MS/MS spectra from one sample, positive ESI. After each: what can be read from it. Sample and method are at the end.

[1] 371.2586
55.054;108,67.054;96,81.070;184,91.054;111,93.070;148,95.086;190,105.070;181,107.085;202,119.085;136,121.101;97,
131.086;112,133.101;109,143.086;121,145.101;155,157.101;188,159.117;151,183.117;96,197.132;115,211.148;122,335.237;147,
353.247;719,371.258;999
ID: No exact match. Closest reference: Gitoxigenin, CC12CCC(O)CC1CCC1C2CCC2(C)C(C3=CC(=O)OC3)C(O)CC12O ([M+H-H2O]+ 373.2373), shifted by -1.9793 (+CH2 -O). (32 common, 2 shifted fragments) That gives C24H35O3+. The scaffold is a hypothesis. RT = 354 s.
Peaks: 67.054 = C5H7+ | 81.070 = C6H9+ | 91.054 = C7H7+ | 93.070 = C7H9+ | 95.086 = C7H11+ | 105.070 = C8H9+ | 107.085 = C8H11+ | 119.085 = C9H11+ | 121.101 = C9H13+ | 131.086 = C10H11+ | 133.101 = C10H13+ | 143.086 = C11H11+ | 145.101 = C11H13+ | 157.101 = C12H13+ | 159.117 = C12H15+ | 183.117 = C14H15+ | 197.132 = C15H17+ | 211.148 = C16H19+ | 335.237 = C24H31O+ | 353.247 = C24H33O2+ | 371.258 = C24H35O3+ precursor

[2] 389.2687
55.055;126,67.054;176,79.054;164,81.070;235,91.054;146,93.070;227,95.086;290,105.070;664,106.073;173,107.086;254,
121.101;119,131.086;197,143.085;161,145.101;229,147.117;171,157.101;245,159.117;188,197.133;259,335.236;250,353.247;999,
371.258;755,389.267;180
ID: The ion is C24H37O4+. May be an in-source fragment. (p = 1.00). RT = 354 s.
Peaks: 55.055 = C4H7+ | 67.054 = C5H7+ | 79.054 = C6H7+ | 81.070 = C6H9+ | 91.054 = C7H7+ | 93.070 = C7H9+ | 95.086 = C7H11+ | 105.070 = C8H9+ | 107.086 = C8H11+ | 121.101 = C9H13+ | 131.086 = C10H11+ | 143.085 = C11H11+ | 145.101 = C11H13+ | 147.117 = C11H15+ | 157.101 = C12H13+ | 159.117 = C12H15+ | 197.133 = C15H17+ | 335.236 = C24H31O+ | 353.247 = C24H33O2+ | 371.258 = C24H35O3+ | 389.267 = C24H37O4+ precursor

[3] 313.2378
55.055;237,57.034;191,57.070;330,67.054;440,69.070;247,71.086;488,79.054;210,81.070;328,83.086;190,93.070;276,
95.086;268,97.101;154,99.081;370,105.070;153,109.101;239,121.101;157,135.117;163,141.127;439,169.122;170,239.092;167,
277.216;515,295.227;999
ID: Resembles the [M+H-H2O]+ spectrum of 8-hydroxy-8-(3-octyloxiran-2-yl)octanoic acid (CCCCCCCCC1OC1C(O)CCCCCCC(=O)O, m/z 297.2424); the precursor differs by +O. 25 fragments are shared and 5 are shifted. Ion formula C18H33O4+. The formula is firmer than the structure. RT = 354 s.
Peaks: 55.055 = C4H7+ | 57.070 = C4H9+ | 67.054 = C5H7+ | 69.070 = C5H9+ | 71.086 = C5H11+ | 79.054 = C6H7+ | 81.070 = C6H9+ | 83.086 = C6H11+ | 93.070 = C7H9+ | 95.086 = C7H11+ | 97.101 = C7H13+ | 99.081 = C6H11O+ | 105.070 = C8H9+ | 109.101 = C8H13+ | 121.101 = C9H13+ | 135.117 = C10H15+ | 141.127 = C9H17O+ | 277.216 = C18H29O2+ | 295.227 = C18H31O3+

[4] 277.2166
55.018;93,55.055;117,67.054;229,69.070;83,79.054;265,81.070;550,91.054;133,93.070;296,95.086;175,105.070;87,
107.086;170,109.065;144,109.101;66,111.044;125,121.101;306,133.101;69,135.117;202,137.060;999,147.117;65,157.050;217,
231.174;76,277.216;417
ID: The ion is C18H29O2+. (p = 1.00). RT = 358 s.
Peaks: 55.018 = C3H3O+ | 55.055 = C4H7+ | 67.054 = C5H7+ | 69.070 = C5H9+ | 79.054 = C6H7+ | 81.070 = C6H9+ | 91.054 = C7H7+ | 93.070 = C7H9+ | 95.086 = C7H11+ | 105.070 = C8H9+ | 107.086 = C8H11+ | 109.065 = C7H9O+ | 109.101 = C8H13+ | 111.044 = C6H7O2+ | 121.101 = C9H13+ | 133.101 = C10H13+ | 135.117 = C10H15+ | 137.060 = C8H9O2+ | 147.117 = C11H15+ | 231.174 = C16H23O+ | 277.216 = C18H29O2+ precursor

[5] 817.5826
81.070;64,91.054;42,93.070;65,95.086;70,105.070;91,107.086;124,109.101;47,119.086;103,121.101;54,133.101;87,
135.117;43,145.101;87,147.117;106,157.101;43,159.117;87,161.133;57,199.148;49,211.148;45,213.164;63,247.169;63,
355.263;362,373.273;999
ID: The ion is C48H81O10+. (p = 1.00). RT = 359 s.
Peaks: 81.070 = C6H9+ | 91.054 = C7H7+ | 93.070 = C7H9+ | 95.086 = C7H11+ | 105.070 = C8H9+ | 107.086 = C8H11+ | 109.101 = C8H13+ | 119.086 = C9H11+ | 121.101 = C9H13+ | 133.101 = C10H13+ | 135.117 = C10H15+ | 145.101 = C11H13+ | 147.117 = C11H15+ | 157.101 = C12H13+ | 159.117 = C12H15+ | 161.133 = C12H17+ | 199.148 = C15H19+ | 211.148 = C16H19+ | 213.164 = C16H21+ | 247.169 = C16H23O2+ | 355.263 = C24H35O2+ | 373.273 = C24H37O3+
Structure candidates for C24H40O5 [2M+H]+, most likely first: cholic acid, CC(CCC(=O)O)C1CCC2C3C(O)CC4CC(O)CCC4(C)C3CC(O)C12C, p=30% | something else, p=70%

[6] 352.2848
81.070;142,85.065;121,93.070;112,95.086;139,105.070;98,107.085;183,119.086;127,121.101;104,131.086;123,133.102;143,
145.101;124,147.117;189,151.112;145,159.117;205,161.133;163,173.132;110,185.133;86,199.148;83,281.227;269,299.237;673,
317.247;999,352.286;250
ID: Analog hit: 12-Ketolithocholic acid | CC(CCC(=O)O)C1CCC2C3CCC4CC(O)CCC4(C)C3CC(=O)C12C | [M+NH4]+ | delta -56.0262 | -C3H4O. (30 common, 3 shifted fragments) Likely C21H34O3, observed as [M+NH4]+. The scaffold is a hypothesis. RT = 360 s.
Peaks: 81.070 = C6H9+ | 85.065 = C5H9O+ | 93.070 = C7H9+ | 95.086 = C7H11+ | 105.070 = C8H9+ | 107.085 = C8H11+ | 119.086 = C9H11+ | 121.101 = C9H13+ | 131.086 = C10H11+ | 133.102 = C10H13+ | 145.101 = C11H13+ | 147.117 = C11H15+ | 159.117 = C12H15+ | 161.133 = C12H17+ | 173.132 = C13H17+ | 185.133 = C14H17+ | 281.227 = C21H29+ | 299.237 = C21H31O+ | 317.247 = C21H33O2+ | 352.286 = C21H38NO3+ precursor

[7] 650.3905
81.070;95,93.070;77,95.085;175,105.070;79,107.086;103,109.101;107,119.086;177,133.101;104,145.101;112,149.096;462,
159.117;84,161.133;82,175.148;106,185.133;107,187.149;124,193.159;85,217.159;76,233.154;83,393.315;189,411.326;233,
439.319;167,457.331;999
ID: Ion C35H56NO10+, likely [M+NH4]+ of C35H52O10; structure open. (p = 0.94). RT = 362 s.
Peaks: 81.070 = C6H9+ | 93.070 = C7H9+ | 95.085 = C7H11+ | 105.070 = C8H9+ | 107.086 = C8H11+ | 109.101 = C8H13+ | 119.086 = C9H11+ | 133.101 = C10H13+ | 145.101 = C11H13+ | 149.096 = C10H13O+ | 159.117 = C12H15+ | 161.133 = C12H17+ | 175.148 = C13H19+ | 185.133 = C14H17+ | 187.149 = C14H19+ | 193.159 = C13H21O+ | 217.159 = C15H21O+ | 233.154 = C15H21O2+ | 393.315 = C28H41O+ | 411.326 = C28H43O2+ | 439.319 = C29H43O3+ | 457.331 = C29H45O4+

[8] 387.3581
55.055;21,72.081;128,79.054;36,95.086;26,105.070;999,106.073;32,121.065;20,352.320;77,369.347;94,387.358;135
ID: Ion C22H47N2O3+, likely [M+H]+ of C22H46N2O3; structure open. (p = 0.92). RT = 364 s.
Peaks: 72.081 = C4H10N+ | 105.070 = C8H9+ | 352.320 = C22H42NO2+ | 369.347 = C22H45N2O2+ | 387.358 = C22H47N2O3+ precursor

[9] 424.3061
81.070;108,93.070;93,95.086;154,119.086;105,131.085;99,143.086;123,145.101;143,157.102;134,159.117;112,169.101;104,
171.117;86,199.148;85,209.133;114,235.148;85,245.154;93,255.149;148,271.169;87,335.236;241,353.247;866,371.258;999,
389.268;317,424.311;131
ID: The ion is C24H42NO5+. (p = 1.00). RT = 365 s.
Peaks: 81.070 = C6H9+ | 93.070 = C7H9+ | 95.086 = C7H11+ | 119.086 = C9H11+ | 131.085 = C10H11+ | 143.086 = C11H11+ | 145.101 = C11H13+ | 157.102 = C12H13+ | 159.117 = C12H15+ | 169.101 = C13H13+ | 171.117 = C13H15+ | 199.148 = C15H19+ | 209.133 = C16H17+ | 335.236 = C24H31O+ | 353.247 = C24H33O2+ | 371.258 = C24H35O3+ | 389.268 = C24H37O4+ | 424.311 = C24H42NO5+ precursor

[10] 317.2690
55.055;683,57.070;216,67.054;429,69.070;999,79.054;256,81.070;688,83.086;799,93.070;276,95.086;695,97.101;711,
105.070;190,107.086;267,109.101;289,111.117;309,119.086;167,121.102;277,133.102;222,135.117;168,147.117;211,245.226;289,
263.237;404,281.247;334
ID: Ion C18H37O4+, likely [M+H]+ of C18H36O4; structure open. (p = 0.96). RT = 366 s.
Peaks: 55.055 = C4H7+ | 57.070 = C4H9+ | 67.054 = C5H7+ | 69.070 = C5H9+ | 79.054 = C6H7+ | 81.070 = C6H9+ | 83.086 = C6H11+ | 93.070 = C7H9+ | 95.086 = C7H11+ | 97.101 = C7H13+ | 105.070 = C8H9+ | 107.086 = C8H11+ | 109.101 = C8H13+ | 111.117 = C8H15+ | 119.086 = C9H11+ | 121.102 = C9H13+ | 133.102 = C10H13+ | 135.117 = C10H15+ | 147.117 = C11H15+ | 245.226 = C18H29+ | 263.237 = C18H31O+ | 281.247 = C18H33O2+

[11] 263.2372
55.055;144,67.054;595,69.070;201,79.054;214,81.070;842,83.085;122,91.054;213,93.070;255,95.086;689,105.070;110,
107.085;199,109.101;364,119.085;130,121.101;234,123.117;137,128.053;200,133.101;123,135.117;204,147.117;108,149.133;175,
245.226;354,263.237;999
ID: The ion is C18H31O+. Class: Fatty Acyls. (p = 1.00) Possibly an in-source product of scan 10. RT = 367 s.
Peaks: 55.055 = C4H7+ | 67.054 = C5H7+ | 69.070 = C5H9+ | 79.054 = C6H7+ | 81.070 = C6H9+ | 83.085 = C6H11+ | 91.054 = C7H7+ | 93.070 = C7H9+ | 95.086 = C7H11+ | 105.070 = C8H9+ | 107.085 = C8H11+ | 109.101 = C8H13+ | 119.085 = C9H11+ | 121.101 = C9H13+ | 123.117 = C9H15+ | 133.101 = C10H13+ | 135.117 = C10H15+ | 147.117 = C11H15+ | 149.133 = C11H17+ | 245.226 = C18H29+ | 263.237 = C18H31O+ precursor

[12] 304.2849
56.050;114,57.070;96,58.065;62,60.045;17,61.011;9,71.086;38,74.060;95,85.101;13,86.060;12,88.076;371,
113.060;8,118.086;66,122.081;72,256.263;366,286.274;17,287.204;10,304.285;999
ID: The ion is C17H38NO3+. (p = 0.98). RT = 367 s.
Peaks: 56.050 = C3H6N+ | 57.070 = C4H9+ | 58.065 = C3H8N+ | 60.045 = C2H6NO+ | 71.086 = C5H11+ | 74.060 = C3H8NO+ | 88.076 = C4H10NO+ | 118.086 = C5H12NO2+ | 122.081 = C4H12NO3+ | 256.263 = C16H34NO+ | 286.274 = C17H36NO2+ | 304.285 = C17H38NO3+ precursor

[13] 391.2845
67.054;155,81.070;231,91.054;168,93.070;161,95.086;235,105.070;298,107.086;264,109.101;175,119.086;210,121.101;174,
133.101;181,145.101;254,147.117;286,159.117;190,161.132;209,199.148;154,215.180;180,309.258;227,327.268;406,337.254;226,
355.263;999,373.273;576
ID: Neutral formula C24H40O5 ([M+H-H2O]+); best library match cholic acid, SMILES C1C(O)C2C(CC(O)C3(C)C(C(C)CCC(=O)O)CCC23)C2(C)CCC(O)CC12. RT = 367 s.
Peaks: 67.054 = C5H7+ | 81.070 = C6H9+ | 91.054 = C7H7+ | 93.070 = C7H9+ | 95.086 = C7H11+ | 105.070 = C8H9+ | 107.086 = C8H11+ | 109.101 = C8H13+ | 119.086 = C9H11+ | 121.101 = C9H13+ | 133.101 = C10H13+ | 145.101 = C11H13+ | 147.117 = C11H15+ | 159.117 = C12H15+ | 161.132 = C12H17+ | 199.148 = C15H19+ | 215.180 = C16H23+ | 309.258 = C23H33+ | 337.254 = C24H33O+ | 355.263 = C24H35O2+ | 373.273 = C24H37O3+

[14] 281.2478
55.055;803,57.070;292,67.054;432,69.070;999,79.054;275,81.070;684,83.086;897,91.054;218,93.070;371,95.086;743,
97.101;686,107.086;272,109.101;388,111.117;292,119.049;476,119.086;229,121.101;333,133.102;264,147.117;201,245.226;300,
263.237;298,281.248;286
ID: The ion is C18H33O2+. (p = 1.00) Co-elutes with scan 10, which gives this ion as a fragment: possibly formed in the source. RT = 369 s.
Peaks: 55.055 = C4H7+ | 57.070 = C4H9+ | 67.054 = C5H7+ | 69.070 = C5H9+ | 79.054 = C6H7+ | 81.070 = C6H9+ | 83.086 = C6H11+ | 91.054 = C7H7+ | 93.070 = C7H9+ | 95.086 = C7H11+ | 97.101 = C7H13+ | 107.086 = C8H11+ | 109.101 = C8H13+ | 111.117 = C8H15+ | 119.086 = C9H11+ | 121.101 = C9H13+ | 133.102 = C10H13+ | 147.117 = C11H15+ | 245.226 = C18H29+ | 263.237 = C18H31O+ | 281.248 = C18H33O2+ precursor

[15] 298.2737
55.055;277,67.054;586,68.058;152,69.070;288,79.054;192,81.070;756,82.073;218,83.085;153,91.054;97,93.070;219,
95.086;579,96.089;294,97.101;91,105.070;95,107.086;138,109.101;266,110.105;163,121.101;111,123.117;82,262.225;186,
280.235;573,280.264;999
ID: The ion is C18H36NO2+. May be an in-source fragment. (p = 0.97). RT = 377 s.
Peaks: 55.055 = C4H7+ | 67.054 = C5H7+ | 69.070 = C5H9+ | 79.054 = C6H7+ | 81.070 = C6H9+ | 83.085 = C6H11+ | 91.054 = C7H7+ | 93.070 = C7H9+ | 95.086 = C7H11+ | 97.101 = C7H13+ | 105.070 = C8H9+ | 107.086 = C8H11+ | 109.101 = C8H13+ | 121.101 = C9H13+ | 123.117 = C9H15+ | 280.264 = C18H34NO+

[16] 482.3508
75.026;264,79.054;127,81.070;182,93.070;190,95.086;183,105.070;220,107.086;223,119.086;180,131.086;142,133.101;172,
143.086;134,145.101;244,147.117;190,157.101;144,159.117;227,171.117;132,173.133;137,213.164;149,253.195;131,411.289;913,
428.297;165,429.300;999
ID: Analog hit: a known compound | CCC1C(O)C2C(CC(O)C3(C)C(C(C)CC(C)C(=O)O)CCC23)C2(C)CCC(O)CC12 | [M+NH4]+ | delta +13.9793 | +O -H2. (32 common, 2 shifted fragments) Formula C27H44O6, [M+NH4]+. Most simply CH2 oxidized to a carbonyl, position undetermined. Treat the relationship as a lead only. RT = 379 s.
Peaks: 79.054 = C6H7+ | 81.070 = C6H9+ | 93.070 = C7H9+ | 95.086 = C7H11+ | 105.070 = C8H9+ | 107.086 = C8H11+ | 119.086 = C9H11+ | 131.086 = C10H11+ | 133.101 = C10H13+ | 143.086 = C11H11+ | 145.101 = C11H13+ | 147.117 = C11H15+ | 157.101 = C12H13+ | 159.117 = C12H15+ | 171.117 = C13H15+ | 173.133 = C13H17+ | 213.164 = C16H21+ | 253.195 = C19H25+ | 411.289 = C27H39O3+ | 429.300 = C27H41O4+

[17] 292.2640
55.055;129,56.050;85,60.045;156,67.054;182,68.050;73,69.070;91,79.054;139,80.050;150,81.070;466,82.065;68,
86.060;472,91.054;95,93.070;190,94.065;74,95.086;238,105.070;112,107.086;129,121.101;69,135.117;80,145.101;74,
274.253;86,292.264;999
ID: The ion is C19H34NO+. (p = 0.92). RT = 380 s.
Peaks: 55.055 = C4H7+ | 56.050 = C3H6N+ | 60.045 = C2H6NO+ | 67.054 = C5H7+ | 68.050 = C4H6N+ | 69.070 = C5H9+ | 79.054 = C6H7+ | 80.050 = C5H6N+ | 81.070 = C6H9+ | 82.065 = C5H8N+ | 86.060 = C4H8NO+ | 91.054 = C7H7+ | 93.070 = C7H9+ | 94.065 = C6H8N+ | 95.086 = C7H11+ | 105.070 = C8H9+ | 107.086 = C8H11+ | 121.101 = C9H13+ | 135.117 = C10H15+ | 145.101 = C11H13+ | 274.253 = C19H32N+ | 292.264 = C19H34NO+ precursor

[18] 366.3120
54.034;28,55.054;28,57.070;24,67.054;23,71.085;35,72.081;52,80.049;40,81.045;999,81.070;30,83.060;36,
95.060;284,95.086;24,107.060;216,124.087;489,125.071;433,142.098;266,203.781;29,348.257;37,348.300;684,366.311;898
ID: Ion C21H40N3O2+, likely [M+H]+ of C21H39N3O2; structure open. (p = 0.98). RT = 380 s.
Peaks: 72.081 = C4H10N+ | 80.049 = C5H6N+ | 81.045 = C4H5N2+ | 95.060 = C5H7N2+ | 107.060 = C6H7N2+ | 124.087 = C6H10N3+ | 125.071 = C6H9N2O+ | 142.098 = C6H12N3O+ | 348.300 = C21H38N3O+ | 366.311 = C21H40N3O2+ precursor
Structure candidates for C21H39N3O2 [M+H]+, most likely first: CCCCCCCCCCCCCCC(=O)NC(CO)Cc1cnc[nH]1 (in silico), p=17% | something else, p=83%

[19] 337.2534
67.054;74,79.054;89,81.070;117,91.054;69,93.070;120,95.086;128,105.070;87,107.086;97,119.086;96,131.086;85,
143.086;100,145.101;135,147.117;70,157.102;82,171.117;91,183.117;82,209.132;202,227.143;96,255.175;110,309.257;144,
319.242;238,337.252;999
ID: The ion is C24H33O+. May be an in-source fragment. (p = 0.90). RT = 384 s.
Peaks: 67.054 = C5H7+ | 79.054 = C6H7+ | 81.070 = C6H9+ | 91.054 = C7H7+ | 93.070 = C7H9+ | 95.086 = C7H11+ | 105.070 = C8H9+ | 107.086 = C8H11+ | 119.086 = C9H11+ | 131.086 = C10H11+ | 143.086 = C11H11+ | 145.101 = C11H13+ | 147.117 = C11H15+ | 157.102 = C12H13+ | 171.117 = C13H15+ | 183.117 = C14H15+ | 209.132 = C16H17+ | 227.143 = C16H19O+ | 255.175 = C18H23O+ | 309.257 = C23H33+ | 319.242 = C24H31+ | 337.252 = C24H33O+ precursor

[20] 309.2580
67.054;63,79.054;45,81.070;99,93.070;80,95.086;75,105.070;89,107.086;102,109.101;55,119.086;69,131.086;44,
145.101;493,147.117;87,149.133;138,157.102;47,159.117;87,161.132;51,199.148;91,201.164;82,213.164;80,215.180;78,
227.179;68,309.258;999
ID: The ion is C23H33+. May be an in-source fragment. (p = 0.95). RT = 384 s.
Peaks: 67.054 = C5H7+ | 79.054 = C6H7+ | 81.070 = C6H9+ | 93.070 = C7H9+ | 95.086 = C7H11+ | 105.070 = C8H9+ | 107.086 = C8H11+ | 109.101 = C8H13+ | 119.086 = C9H11+ | 131.086 = C10H11+ | 145.101 = C11H13+ | 147.117 = C11H15+ | 149.133 = C11H17+ | 157.102 = C12H13+ | 159.117 = C12H15+ | 161.132 = C12H17+ | 199.148 = C15H19+ | 201.164 = C15H21+ | 213.164 = C16H21+ | 215.180 = C16H23+ | 227.179 = C17H23+ | 309.258 = C23H33+ precursor

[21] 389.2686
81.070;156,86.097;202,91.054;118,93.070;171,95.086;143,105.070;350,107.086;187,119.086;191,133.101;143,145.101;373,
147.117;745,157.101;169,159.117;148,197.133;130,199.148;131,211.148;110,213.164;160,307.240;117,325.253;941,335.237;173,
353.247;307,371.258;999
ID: Level 4: C24H37O4+. RT = 385 s.
Peaks: 81.070 = C6H9+ | 91.054 = C7H7+ | 93.070 = C7H9+ | 95.086 = C7H11+ | 105.070 = C8H9+ | 107.086 = C8H11+ | 119.086 = C9H11+ | 133.101 = C10H13+ | 145.101 = C11H13+ | 147.117 = C11H15+ | 157.101 = C12H13+ | 159.117 = C12H15+ | 197.133 = C15H17+ | 199.148 = C15H19+ | 211.148 = C16H19+ | 213.164 = C16H21+ | 325.253 = C23H33O+ | 335.237 = C24H31O+ | 353.247 = C24H33O2+ | 371.258 = C24H35O3+

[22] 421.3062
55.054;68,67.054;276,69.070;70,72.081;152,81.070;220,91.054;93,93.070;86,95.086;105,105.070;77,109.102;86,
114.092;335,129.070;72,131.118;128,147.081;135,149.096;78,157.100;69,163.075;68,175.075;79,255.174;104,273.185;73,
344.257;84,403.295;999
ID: Ion C24H41N2O4+, likely [M+H]+ of C24H40N2O4; structure open. (p = 0.81). RT = 385 s.
Peaks: 55.054 = C4H7+ | 67.054 = C5H7+ | 69.070 = C5H9+ | 72.081 = C4H10N+ | 81.070 = C6H9+ | 91.054 = C7H7+ | 93.070 = C7H9+ | 95.086 = C7H11+ | 105.070 = C8H9+ | 109.102 = C8H13+ | 114.092 = C6H12NO+ | 129.070 = C10H9+ | 131.118 = C6H15N2O+ | 147.081 = C10H11O+ | 149.096 = C10H13O+ | 163.075 = C10H11O2+ | 175.075 = C11H11O2+ | 273.185 = C18H25O2+ | 344.257 = C22H34NO2+ | 403.295 = C24H39N2O3+

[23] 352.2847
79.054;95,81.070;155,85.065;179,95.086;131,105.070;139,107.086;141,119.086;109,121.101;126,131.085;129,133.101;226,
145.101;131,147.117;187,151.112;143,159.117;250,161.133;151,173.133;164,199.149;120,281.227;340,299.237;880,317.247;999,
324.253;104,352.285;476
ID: The ion is C21H38NO3+. (p = 1.00). RT = 392 s.
Peaks: 79.054 = C6H7+ | 81.070 = C6H9+ | 85.065 = C5H9O+ | 95.086 = C7H11+ | 105.070 = C8H9+ | 107.086 = C8H11+ | 119.086 = C9H11+ | 121.101 = C9H13+ | 131.085 = C10H11+ | 133.101 = C10H13+ | 145.101 = C11H13+ | 147.117 = C11H15+ | 151.112 = C10H15O+ | 159.117 = C12H15+ | 161.133 = C12H17+ | 173.133 = C13H17+ | 281.227 = C21H29+ | 299.237 = C21H31O+ | 317.247 = C21H33O2+ | 324.253 = C19H34NO3+ | 352.285 = C21H38NO3+ precursor

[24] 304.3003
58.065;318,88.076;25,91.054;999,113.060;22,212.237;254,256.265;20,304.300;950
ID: The ion is C21H38N+. (p = 1.00). RT = 392 s.
Peaks: 58.065 = C3H8N+ | 91.054 = C7H7+ | 212.237 = C14H30N+ | 304.300 = C21H38N+ precursor

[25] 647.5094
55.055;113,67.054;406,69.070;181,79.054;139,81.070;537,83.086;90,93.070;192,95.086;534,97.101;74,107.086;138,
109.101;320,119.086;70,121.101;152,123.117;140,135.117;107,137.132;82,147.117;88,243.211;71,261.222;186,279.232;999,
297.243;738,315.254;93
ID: The ion is C36H71O9+. This ion alone may not settle the call. (p = 0.91). RT = 393 s.
Peaks: 55.055 = C4H7+ | 67.054 = C5H7+ | 69.070 = C5H9+ | 79.054 = C6H7+ | 81.070 = C6H9+ | 83.086 = C6H11+ | 93.070 = C7H9+ | 95.086 = C7H11+ | 97.101 = C7H13+ | 107.086 = C8H11+ | 109.101 = C8H13+ | 119.086 = C9H11+ | 121.101 = C9H13+ | 123.117 = C9H15+ | 135.117 = C10H15+ | 137.132 = C10H17+ | 147.117 = C11H15+ | 243.211 = C18H27+ | 261.222 = C18H29O+ | 279.232 = C18H31O2+ | 297.243 = C18H33O3+ | 315.254 = C18H35O4+

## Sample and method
Species: Mus musculus
Instrument: Q Exactive
Study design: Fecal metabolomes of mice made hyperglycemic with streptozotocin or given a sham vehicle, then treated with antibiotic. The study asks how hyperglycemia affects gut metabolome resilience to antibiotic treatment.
Material: feces
Strain: C57BL/6J
Method: Q Exactive
Title: Hyperglycemic Gut Antibiotic Resilience
MassIVE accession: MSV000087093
